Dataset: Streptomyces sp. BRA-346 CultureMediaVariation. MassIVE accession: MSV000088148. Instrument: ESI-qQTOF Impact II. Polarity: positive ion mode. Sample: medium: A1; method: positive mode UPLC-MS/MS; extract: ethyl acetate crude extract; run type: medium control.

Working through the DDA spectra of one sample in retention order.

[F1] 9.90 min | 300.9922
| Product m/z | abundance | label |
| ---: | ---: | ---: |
| 300.9924 | 100 | precursor |
| 268.0130 | 1 |  |
| 267.0055 | 1 |  |
| 225.0464 | 1 |  |
| 224.0401 | 2 |  |
| 167.9760 | 1 |  |
| 166.9854 | 17 | C7H5NS2+• |
| 165.9783 | 39 | C7H4NS2+ |
| 138.9677 | 3 |  |
| 135.0139 | 3 |  |
| 132.9993 | 1 |  |
| 130.0405 | 5 |  |
| 123.0125 | 2 |  |
| 122.0064 | 10 | C6H4NS+ |
| 109.0099 | 1 |  |
| 108.0032 | 14 | C6H4S+• |
| 102.0342 | 1 |  |
| 91.0420 | 1 |  |
| 90.0345 | 1 |  |
Assignment: C14H9N2S3+; most likely C14H8N2S3 as [M+H]+. No structure assigned.
Ranked candidates for C14H8N2S3 [M+H]+: 33% 2-(1,3-benzothiazol-2-ylsulfanyl)-1,3-benzothiazole, c1ccc2sc(Sc3nc4ccccc4s3)nc2c1; 6% 2-[(2-cyanophenyl)trisulfanyl]benzonitrile, N#Cc1ccccc1SSSc1ccccc1C#N; 61% none of these

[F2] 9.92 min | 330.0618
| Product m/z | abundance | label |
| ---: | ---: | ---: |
| 330.0630 | 10 | precursor |
| 284.0245 | 3 |  |
| 256.0272 | 6 | C14H10NS2+ loss of C3H6O2 |
| 164.0794 | 5 |  |
| 163.0755 | 100 | C10H11O2+ |
| 136.0848 | 4 |  |
| 136.0481 | 6 |  |
| 135.0809 | 37 | C9H11O+ |
| 135.0447 | 54 | C8H7O2+ |
| 121.0123 | 3 |  |
| 108.0539 | 2 |  |
| 107.0496 | 67 | C7H7O+ |
| 92.0568 | 2 |  |
| 91.0543 | 58 | C7H7+ |
| 79.0548 | 36 | C6H7+ |
| 77.0400 | 3 |  |
Assignment: The ion is C17H16NO2S2+.

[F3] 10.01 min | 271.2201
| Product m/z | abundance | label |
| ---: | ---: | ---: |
| 271.2210 | 16 | precursor |
| 173.1193 | 2 |  |
| 172.1163 | 16 | C9H18NS+ loss of C6H13N |
| 142.0691 | 1 |  |
| 131.1632 | 9 |  |
| 130.1599 | 100 | C8H20N+ |
| 116.0535 | 9 | C5H10NS+ |
| 83.0863 | 4 | C6H11+ |
Assignment: C15H31N2S+; most likely C15H30N2S as [M+H]+. No structure assigned.
Ranked candidates for C15H30N2S [M+H]+: 36% 1,1-dibutyl-3-cyclohexylthiourea, CCCCN(CCCC)C(=S)NC1CCCCC1; 15% 3-cyclohexyl-1,1-bis(2-methylpropyl)thiourea, CC(C)CN(CC(C)C)C(=S)NC1CCCCC1; 49% none of these

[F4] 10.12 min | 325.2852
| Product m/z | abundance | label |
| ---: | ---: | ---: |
| 243.0582 | 4 |  |
| 156.1392 | 100 | C9H18NO+ |
| 152.1446 | 8 | C10H18N+ |
| 130.1598 | 10 | C8H20N+ |
| 100.0757 | 11 | C5H10NO+ |
| 83.0863 | 7 | C6H11+ |
| 70.0651 | 4 | C4H8N+ |
| 57.0700 | 13 | C4H9+ |
Assignment: The ion is C19H37N2O2+.

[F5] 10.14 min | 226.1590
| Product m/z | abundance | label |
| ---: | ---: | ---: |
| 226.1599 | 100 | precursor |
| 135.0995 | 6 |  |
| 134.0965 | 36 | C9H12N+ loss of C7H8 |
| 119.0766 | 5 |  |
| 106.0649 | 16 | C7H8N+ |
| 100.1124 | 10 |  |
| 94.0647 | 5 | C6H8N+ |
| 93.0571 | 10 | C6H7N+• |
Assignment: C16H19N, [M+H]+: BDPA or an isomer (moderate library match). CC(C)(C)c1ccc(Nc2ccccc2)cc1

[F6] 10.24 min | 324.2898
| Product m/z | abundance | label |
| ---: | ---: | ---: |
| 324.2900 | 100 | precursor |
| 307.2643 | 25 | C20H35O2+ loss of NH3 |
| 306.2785 | 35 | C20H36NO+ loss of H2O |
| 263.2368 | 18 | C18H31O+ loss of C2H7NO |
| 245.2260 | 15 | C18H29+ loss of C2H9NO2 |
| 207.1744 | 17 | C14H23O+ |
| 182.1546 | 30 | C11H20NO+ |
| 147.1154 | 12 |  |
| 123.1174 | 15 | C9H15+ |
| 121.1009 | 12 | C9H13+ |
| 109.1020 | 45 | C8H13+ |
| 107.0861 | 12 | C8H11+ |
| 97.1012 | 12 | C7H13+ |
| 95.0861 | 93 | C7H11+ |
| 93.0700 | 33 | C7H9+ |
| 91.0543 | 20 | C7H7+ |
| 83.0859 | 17 | C6H11+ |
| 81.0704 | 84 | C6H9+ |
| 79.0550 | 26 | C6H7+ |
| 69.0712 | 12 |  |
| 67.0550 | 38 | C5H7+ |
| 62.0606 | 55 | C2H8NO+ |
Assignment: Lipid: NAE 18:2 (C20H37NO2, [M+H]+).

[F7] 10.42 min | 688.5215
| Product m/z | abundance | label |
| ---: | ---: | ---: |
| 688.5210 | 100 | precursor |
| 672.4924 | 3 | C33H70NO12+ loss of CH4 |
| 671.4942 | 10 | C34H71O12+ loss of NH3 |
| 301.2751 | 1 |  |
| 257.2477 | 3 | C16H33O2+ |
| 221.1362 | 2 |  |
| 177.1133 | 8 | C8H17O4+ |
| 169.1948 | 1 |  |
| 134.0890 | 2 |  |
| 133.0865 | 38 | C6H13O3+ |
| 117.0914 | 4 | C6H13O2+ |
| 113.1330 | 2 |  |
| 99.1172 | 2 |  |
| 97.1019 | 1 |  |
| 90.0629 | 1 |  |
| 89.0601 | 64 | C4H9O2+ |
| 87.0452 | 5 | C4H7O2+ |
| 85.1018 | 5 | C6H13+ |
| 73.0660 | 1 |  |
| 71.0863 | 2 |  |
| 57.0706 | 2 |  |
| 45.0342 | 3 | C2H5O+ |
Assignment: C34H74NO12+; most likely C34H70O12 as [M+NH4]+. No structure assigned. Likely class: Organooxygen compounds.
Ranked candidates for C34H70O12 [M+NH4]+: 46% CCCCCCCCCCCCOCCOCCOCCOCCOCCOCCOCCOCCOCCOCCOCCO; 6% CCCCCCCCCCOCC(C)OCC(C)OCCOCCOCCOCCOCCOCCOCCOCCOCCO (in silico); 48% none of these

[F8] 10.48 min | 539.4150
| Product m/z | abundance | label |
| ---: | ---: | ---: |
| 539.4159 | 11 | precursor |
| 371.2263 | 13 |  |
| 327.2040 | 4 | C14H31O8+ |
| 301.2770 | 10 |  |
| 257.2492 | 15 | C16H33O2+ |
| 221.1393 | 10 | C10H21O5+ |
| 213.2211 | 8 | C14H29O+ |
| 178.1176 | 4 |  |
| 177.1143 | 46 |  |
| 169.1951 | 8 | C12H25+ |
| 134.0937 | 5 |  |
| 133.0869 | 87 | C6H13O3+ |
| 117.0910 | 6 | C6H13O2+ |
| 113.1351 | 5 |  |
| 107.0691 | 6 |  |
| 90.0619 | 5 |  |
| 89.0603 | 100 | C4H9O2+ |
| 85.1016 | 16 | C6H13+ |
| 73.0658 | 3 |  |
| 71.0860 | 9 | C5H11+ |
| 57.0700 | 7 | C4H9+ |
| 45.0345 | 5 | C2H5O+ |
Assignment: C28H59O9+; most likely C28H58O9 as [M+H]+. No structure assigned.
Ranked candidates for C28H58O9 [M+H]+: 50% Octaethylene glycol monododecyl ether, CCCCCCCCCCCCOCCOCCOCCOCCOCCOCCOCCOCCO; 50% none of these

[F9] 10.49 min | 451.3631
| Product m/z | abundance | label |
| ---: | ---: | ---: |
| 451.3688 | 6 | precursor |
| 301.2751 | 3 |  |
| 283.1750 | 21 | C12H27O7+ |
| 257.2505 | 8 |  |
| 239.1488 | 4 | C10H23O6+ |
| 213.2203 | 4 |  |
| 195.1252 | 4 |  |
| 177.1130 | 36 |  |
| 169.1947 | 8 | C12H25+ |
| 134.0908 | 6 |  |
| 133.0867 | 100 |  |
| 117.0920 | 4 | C6H13O2+ |
| 113.1335 | 3 |  |
| 107.0703 | 3 |  |
| 99.1170 | 4 | C7H15+ |
| 90.0653 | 3 |  |
| 89.0602 | 97 |  |
| 85.1017 | 11 | C6H13+ |
| 73.0646 | 3 |  |
| 71.0859 | 6 | C5H11+ |
| 57.0703 | 5 | C4H9+ |
| 45.0339 | 11 | C2H5O+ |
Assignment: The ion is C24H51O7+.

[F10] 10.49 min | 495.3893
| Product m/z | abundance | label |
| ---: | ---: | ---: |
| 495.3860 | 6 | precursor |
| 328.1987 | 3 |  |
| 327.2040 | 7 | C14H31O8+ |
| 301.2814 | 5 |  |
| 257.2493 | 9 | C16H33O2+ |
| 213.2207 | 7 |  |
| 177.1123 | 31 | C8H17O4+ |
| 169.1972 | 10 |  |
| 134.0893 | 5 |  |
| 133.0867 | 85 | C6H13O3+ |
| 117.0920 | 6 | C6H13O2+ |
| 111.1177 | 4 | C8H15+ |
| 97.1031 | 4 |  |
| 90.0634 | 5 |  |
| 89.0599 | 100 | C4H9O2+ |
| 85.1010 | 11 | C6H13+ |
| 71.0860 | 10 | C5H11+ |
| 57.0708 | 6 | C4H9+ |
| 45.0341 | 4 |  |
Assignment: C26H55O8+; most likely C26H54O8 as [M+H]+. No structure assigned.
Ranked candidates for C26H54O8 [M+H]+: 45% Dodecylheptaglycol, CCCCCCCCCCCCOCCOCCOCCOCCOCCOCCOCCO; 4% CCCCCCCC(CCCC)OCCOCCOCCOCCOCCOCCOCCO; 3% CCCCCCCCCCC(C)OCCOCCOCCOCCOCCOCCOCCO (in silico); 48% none of these

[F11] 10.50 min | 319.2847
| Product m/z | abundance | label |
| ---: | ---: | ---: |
| 169.1975 | 1 |  |
| 152.1004 | 2 |  |
| 151.0973 | 43 | C6H15O4+ |
| 133.0873 | 25 |  |
| 113.1352 | 1 |  |
| 107.0715 | 7 | C4H11O3+ |
| 90.0631 | 5 |  |
| 89.0603 | 100 |  |
| 85.1019 | 12 | C6H13+ |
| 71.0865 | 6 | C5H11+ |
| 57.0714 | 7 |  |
| 45.0345 | 9 |  |
Assignment: Triethylene Glycol Monododecyl Ether, C18H38O4, [M+H]+, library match (level 2). SMILES CCCCCCCCCCCCOCCOCCOCCO Branching and double-bond position are not determined by this spectrum.

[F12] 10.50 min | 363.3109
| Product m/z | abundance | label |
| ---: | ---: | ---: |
| 363.3116 | 3 | precursor |
| 213.2199 | 1 |  |
| 196.1260 | 2 |  |
| 195.1228 | 44 | C8H19O5+ |
| 177.1128 | 12 |  |
| 169.1956 | 5 | C12H25+ |
| 151.0966 | 10 | C6H15O4+ |
| 134.0901 | 4 |  |
| 133.0864 | 74 |  |
| 127.1492 | 2 |  |
| 113.1337 | 3 |  |
| 111.1175 | 3 |  |
| 107.0699 | 8 | C4H11O3+ |
| 99.1182 | 1 |  |
| 97.1017 | 2 |  |
| 90.0635 | 2 |  |
| 89.0601 | 100 |  |
| 85.1016 | 7 | C6H13+ |
| 71.0859 | 4 | C5H11+ |
| 57.0705 | 6 | C4H9+ |
| 45.0346 | 6 | C2H5O+ |
Assignment: The ion is C20H43O5+.

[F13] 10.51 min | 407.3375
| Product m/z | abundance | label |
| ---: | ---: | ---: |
| 407.3417 | 5 | precursor |
| 257.2487 | 4 |  |
| 240.1490 | 3 |  |
| 239.1492 | 25 | C10H23O6+ |
| 213.2197 | 4 |  |
| 195.1229 | 4 | C8H19O5+ |
| 178.1150 | 3 |  |
| 177.1130 | 19 |  |
| 169.1958 | 4 | C12H25+ |
| 151.0986 | 5 |  |
| 134.0903 | 4 |  |
| 133.0865 | 99 |  |
| 113.1327 | 4 | C8H17+ |
| 107.0710 | 7 |  |
| 99.1176 | 4 | C7H15+ |
| 97.1008 | 3 | C7H13+ |
| 90.0628 | 3 |  |
| 89.0603 | 100 |  |
| 85.1014 | 13 | C6H13+ |
| 71.0872 | 7 |  |
| 57.0704 | 7 | C4H9+ |
| 45.0338 | 14 | C2H5O+ |
Assignment: Laureth-5, C22H46O6, [M+H]+, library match (level 2). SMILES CCCCCCCCCCCCOCCOCCOCCOCCOCCO Chain isomers are possible.

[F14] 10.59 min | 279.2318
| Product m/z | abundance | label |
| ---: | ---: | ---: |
| 279.2314 | 25 | precursor |
| 243.2085 | 6 |  |
| 200.2013 | 41 |  |
| 163.1494 | 6 | C12H19+ |
| 149.0247 | 23 |  |
| 137.1328 | 13 | C10H17+ |
| 123.1175 | 56 | C9H15+ |
| 121.1018 | 13 | C9H13+ |
| 110.1068 | 8 |  |
| 109.1021 | 78 | C8H13+ |
| 107.0868 | 9 | C8H11+ |
| 105.0716 | 7 |  |
| 96.0888 | 12 |  |
| 95.0861 | 100 | C7H11+ |
| 93.0707 | 16 | C7H9+ |
| 91.0554 | 11 | C7H7+ |
| 83.0848 | 7 |  |
| 82.0731 | 11 |  |
| 81.0706 | 94 | C6H9+ |
| 79.0548 | 15 | C6H7+ |
| 69.0708 | 7 | C5H9+ |
| 67.0546 | 55 | C5H7+ |
Assignment: The ion is C18H31O2+.

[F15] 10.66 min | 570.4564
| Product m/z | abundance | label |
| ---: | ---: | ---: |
| 570.4595 | 12 | precursor |
| 553.4103 | 2 |  |
| 372.2327 | 8 |  |
| 371.2280 | 100 | C16H35O9+ |
| 365.1467 | 3 |  |
| 250.0462 | 3 |  |
| 177.1137 | 10 | C8H17O4+ |
| 133.0875 | 34 |  |
| 107.0717 | 6 |  |
| 90.0639 | 3 |  |
| 89.0606 | 60 | C4H9O2+ |
| 85.1010 | 2 |  |
| 45.0341 | 3 |  |
Assignment: C29H64NO9+; most likely C29H60O9 as [M+NH4]+. No structure assigned. Likely class: Organooxygen compounds.
Ranked candidates for C29H60O9 [M+NH4]+: 26% CCCCCCCCCCCC(C)OCCOCCOCCOCCOCCOCCOCCOCCO; 14% CCCCCCCCCCCCCOCCOCCOCCOCCOCCOCCOCCOCCO; 4% CCCCCCCCCCC(CC)OCCOCCOCCOCCOCCOCCOCCOCCO (in silico); 3% CCCCCCC(CCCCCC)OCCOCCOCCOCCOCCOCCOCCOCCO (in silico); 53% none of these

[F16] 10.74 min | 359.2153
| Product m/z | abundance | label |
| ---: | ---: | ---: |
| 341.2046 | 2 |  |
| 262.1065 | 2 |  |
| 261.1133 | 12 |  |
| 260.1105 | 91 | C15H18NOS+ loss of C6H13N |
| 232.1162 | 3 |  |
| 179.0333 | 3 |  |
| 178.0325 | 52 | C9H8NOS+ |
| 152.0323 | 1 |  |
| 151.0405 | 6 |  |
| 150.0378 | 100 | C8H8NS+ |
| 109.0116 | 3 |  |
| 100.1124 | 3 |  |
| 83.0865 | 2 |  |
Assignment: Tentative composition C21H31N2OS+.

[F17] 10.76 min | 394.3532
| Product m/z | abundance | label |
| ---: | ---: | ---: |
| 196.1278 | 4 |  |
| 195.1234 | 100 | C8H19O5+ |
| 177.1145 | 3 |  |
| 151.0952 | 4 |  |
| 133.0870 | 19 |  |
| 107.0705 | 2 |  |
| 89.0607 | 27 |  |
| 45.0336 | 8 | C2H5O+ |
Assignment: C21H48NO5+; most likely C21H44O5 as [M+NH4]+. No structure assigned.
Ranked candidates for C21H44O5 [M+NH4]+: 13% 2-[2-[2-(2-tridecoxyethoxy)ethoxy]ethoxy]ethanol, CCCCCCCCCCCCCOCCOCCOCCOCCO; 6% 2-[2-[2-(2-tridecan-7-yloxyethoxy)ethoxy]ethoxy]ethanol, CCCCCCC(CCCCCC)OCCOCCOCCOCCO; 4% CCCCCCCCCCCC(C)OCCOCCOCCOCCO (in silico); 77% none of these

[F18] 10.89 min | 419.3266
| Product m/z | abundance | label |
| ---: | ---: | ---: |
| 283.2849 | 2 |  |
| 282.2785 | 13 | C18H36NO+ |
| 172.1413 | 2 |  |
| 171.1379 | 27 | C10H19O2+ |
| 121.0479 | 4 |  |
| 120.0447 | 100 | C7H6NO+ |
| 92.0503 | 2 |  |
Assignment: C25H43N2O3+; most likely C25H42N2O3 as [M+H]+. No structure assigned. Likely class: Benzene and substituted derivatives.

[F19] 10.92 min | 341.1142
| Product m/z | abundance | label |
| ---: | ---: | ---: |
| 341.1144 | 24 | precursor |
| 261.0328 | 4 |  |
| 260.0387 | 8 |  |
| 259.0358 | 100 | C13H11N2S2+ loss of C6H10 |
| 226.0570 | 3 |  |
| 225.0554 | 1 |  |
| 206.1017 | 4 | C12H16NS+ |
| 175.1362 | 16 | C12H17N+• |
| 136.0225 | 3 |  |
| 132.0815 | 26 | C9H10N+ |
| 130.0648 | 1 |  |
| 124.0224 | 5 | C6H6NS+ |
| 117.0601 | 2 |  |
| 106.0654 | 2 |  |
| 94.0605 | 2 |  |
| 93.0579 | 55 | C6H7N+• |
| 92.0493 | 1 |  |
| 83.0861 | 3 |  |
| 55.0546 | 1 |  |
Assignment: C19H21N2S2+; most likely C19H20N2S2 as [M+H]+. No structure assigned.
Ranked candidates for C19H20N2S2 [M+H]+: 20% c1ccc2sc(Sc3ccc(NC4CCCCC4)cc3)nc2c1 (in silico); 5% N-(1,3-benzothiazol-2-ylsulfanyl)-N-cyclohexylaniline, c1ccc(N(Sc2nc3ccccc3s2)C2CCCCC2)cc1; 75% none of these

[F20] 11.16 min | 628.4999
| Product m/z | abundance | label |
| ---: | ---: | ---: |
| 628.4999 | 100 | precursor |
| 613.4783 | 1 |  |
| 612.4774 | 7 |  |
| 611.4722 | 24 | C32H67O10+ loss of NH3 |
| 415.2556 | 4 | C18H39O10+ |
| 329.3046 | 3 | C20H41O3+ |
| 309.1900 | 1 |  |
| 285.2788 | 3 | C18H37O2+ |
| 265.1641 | 1 | C12H25O6+ |
| 221.1409 | 2 |  |
| 177.1122 | 8 | C8H17O4+ |
| 133.0867 | 22 | C6H13O3+ |
| 127.1506 | 1 |  |
| 117.0917 | 3 | C6H13O2+ |
| 97.1025 | 1 | C7H13+ |
| 90.0630 | 2 |  |
| 89.0602 | 45 | C4H9O2+ |
| 87.0451 | 2 | C4H7O2+ |
| 85.1021 | 5 | C6H13+ |
| 73.0667 | 1 |  |
| 71.0866 | 3 | C5H11+ |
| 45.0346 | 3 | C2H5O+ |
Assignment: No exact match. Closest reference: Polidocanol, CCCCCCCCCCCCOCCOCCOCCOCCOCCOCCOCCOCCOCCO ([M+NH4]+ 600.4681), shifted by +28.0313 (+C2H4). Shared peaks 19, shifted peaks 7. That gives C32H66O10 ([M+NH4]+). Likely change: C2H4 more (chain two carbons longer, or two methyls). The scaffold is a hypothesis.

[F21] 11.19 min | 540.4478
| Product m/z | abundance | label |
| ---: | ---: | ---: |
| 540.4468 | 56 | precursor |
| 525.4277 | 2 |  |
| 524.4237 | 25 |  |
| 523.4203 | 100 | C28H59O8+ loss of NH3 |
| 329.3054 | 9 |  |
| 328.2041 | 3 |  |
| 327.2010 | 25 | C14H31O8+ |
| 285.2786 | 10 | C18H37O2+ |
| 283.1758 | 2 |  |
| 241.2518 | 2 |  |
| 221.1389 | 6 |  |
| 197.2269 | 2 |  |
| 177.1127 | 14 |  |
| 141.1660 | 2 |  |
| 133.0864 | 33 |  |
| 117.0921 | 2 |  |
| 90.0639 | 2 |  |
| 89.0599 | 39 |  |
| 87.0442 | 2 |  |
| 85.1016 | 5 | C6H13+ |
| 71.0859 | 2 |  |
| 45.0340 | 2 |  |
Assignment: C28H62NO8+; most likely C28H58O8 as [M+NH4]+. No structure assigned.
Ranked candidates for C28H58O8 [M+NH4]+: 52% CCCCCCCCCCCCCCOCCOCCOCCOCCOCCOCCOCCO; 48% none of these

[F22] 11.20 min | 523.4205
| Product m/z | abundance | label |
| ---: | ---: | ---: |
| 523.4232 | 9 | precursor |
| 479.3992 | 4 |  |
| 327.2031 | 30 | C14H31O8+ |
| 285.2801 | 9 | C18H37O2+ |
| 197.2256 | 4 |  |
| 178.1142 | 4 |  |
| 177.1123 | 43 |  |
| 134.0930 | 4 |  |
| 133.0869 | 96 |  |
| 131.0711 | 4 | C6H11O3+ |
| 111.1178 | 6 | C8H15+ |
| 107.0715 | 7 | C4H11O3+ |
| 97.1026 | 6 |  |
| 89.0603 | 100 |  |
| 87.0444 | 4 | C4H7O2+ |
| 85.1009 | 12 | C6H13+ |
| 83.0854 | 8 | C6H11+ |
| 71.0870 | 10 |  |
| 57.0699 | 5 | C4H9+ |
Assignment: C28H59O8+; most likely C28H58O8 as [M+H]+. No structure assigned. Likely class: Organooxygen compounds.
Ranked candidates for C28H58O8 [M+H]+: 47% CCCCCCCCCCCCCCOCCOCCOCCOCCOCCOCCOCCO; 53% none of these

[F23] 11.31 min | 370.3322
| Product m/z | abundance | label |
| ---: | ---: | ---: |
| 132.1024 | 100 | C6H14NO2+ |
| 123.1200 | 4 |  |
| 86.0969 | 80 | C5H12N+ |
| 86.0608 | 11 | C4H8NO+ |
Assignment: The ion is C22H44NO3+.

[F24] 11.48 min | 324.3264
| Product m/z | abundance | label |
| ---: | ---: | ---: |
| 324.3264 | 100 | precursor |
| 243.2507 | 5 |  |
| 242.2480 | 47 | C15H32NO+ loss of C6H10 |
| 102.0920 | 1 |  |
| 88.0760 | 3 | C4H10NO+ |
| 83.0857 | 1 |  |
| 55.0553 | 1 |  |
Assignment: C21H42NO+; most likely C21H41NO as [M+H]+. No structure assigned.
Ranked candidates for C21H41NO [M+H]+: 23% CCCCCCCCCCCCCCC(=O)NC1CCCCC1 (in silico); 77% none of these

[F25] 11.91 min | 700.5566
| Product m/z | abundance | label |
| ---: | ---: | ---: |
| 700.5558 | 59 | precursor |
| 684.5593 | 4 |  |
| 684.5302 | 3 |  |
| 683.5319 | 3 |  |
| 459.2879 | 2 |  |
| 313.3076 | 2 |  |
| 221.1405 | 2 |  |
| 177.1133 | 14 | C8H17O4+ |
| 141.1656 | 3 |  |
| 133.0868 | 53 | C6H13O3+ |
| 117.0920 | 5 | C6H13O2+ |
| 99.1174 | 7 | C7H15+ |
| 90.0642 | 2 |  |
| 89.0604 | 100 | C4H9O2+ |
| 87.0442 | 5 | C4H7O2+ |
| 86.1058 | 2 |  |
| 85.1014 | 14 | C6H13+ |
| 83.0868 | 2 |  |
| 73.0645 | 3 |  |
| 71.0853 | 6 | C5H11+ |
| 57.0709 | 4 | C4H9+ |
| 45.0340 | 5 | C2H5O+ |
Assignment: C36H78NO11+; most likely C36H74O11 as [M+NH4]+. No structure assigned. Likely class: Organooxygen compounds.
Ranked candidates for C36H74O11 [M+NH4]+: 50% CCCCCCCCCCCCCCCCOCCOCCOCCOCCOCCOCCOCCOCCOCCOCCO; 50% none of these

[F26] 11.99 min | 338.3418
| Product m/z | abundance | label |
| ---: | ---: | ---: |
| 338.3424 | 100 | precursor |
| 257.2671 | 7 |  |
| 256.2637 | 47 | C16H34NO+ loss of C6H10 |
| 134.0965 | 1 |  |
| 116.1078 | 1 |  |
| 102.0918 | 2 | C5H12NO+ |
| 88.0762 | 4 | C4H10NO+ |
| 83.0857 | 1 |  |
Assignment: The ion is C22H44NO+. Likely class: Fatty Acyls.

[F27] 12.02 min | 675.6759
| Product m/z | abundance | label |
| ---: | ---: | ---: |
| 340.3486 | 2 |  |
| 339.3454 | 24 |  |
| 338.3420 | 100 | C22H44NO+ |
| 257.2669 | 2 |  |
| 256.2635 | 19 | C16H34NO+ |
Assignment: The ion is C44H87N2O2+.

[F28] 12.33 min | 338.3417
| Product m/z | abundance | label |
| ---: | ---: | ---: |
| 338.3416 | 100 | precursor |
| 321.3150 | 32 | C22H41O+ loss of NH3 |
| 303.3046 | 13 | C22H39+ loss of H2O + NH3 |
| 184.1715 | 6 |  |
| 163.1490 | 8 | C12H19+ |
| 149.1329 | 9 | C11H17+ |
| 142.1234 | 10 | C8H16NO+ |
| 135.1164 | 9 | C10H15+ |
| 128.1075 | 13 | C7H14NO+ |
| 121.0999 | 6 |  |
| 114.0917 | 17 | C6H12NO+ |
| 111.1170 | 11 | C8H15+ |
| 111.0815 | 9 | C7H11O+ |
| 109.1016 | 9 | C8H13+ |
| 107.0865 | 9 | C8H11+ |
| 100.0750 | 14 |  |
| 97.1008 | 19 | C7H13+ |
| 95.0858 | 15 | C7H11+ |
| 86.0605 | 7 | C4H8NO+ |
| 83.0854 | 15 | C6H11+ |
| 81.0702 | 10 | C6H9+ |
| 69.0704 | 12 | C5H9+ |
Assignment: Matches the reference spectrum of FA 22:1 amide: C22H43NO, ion [M+H]+.
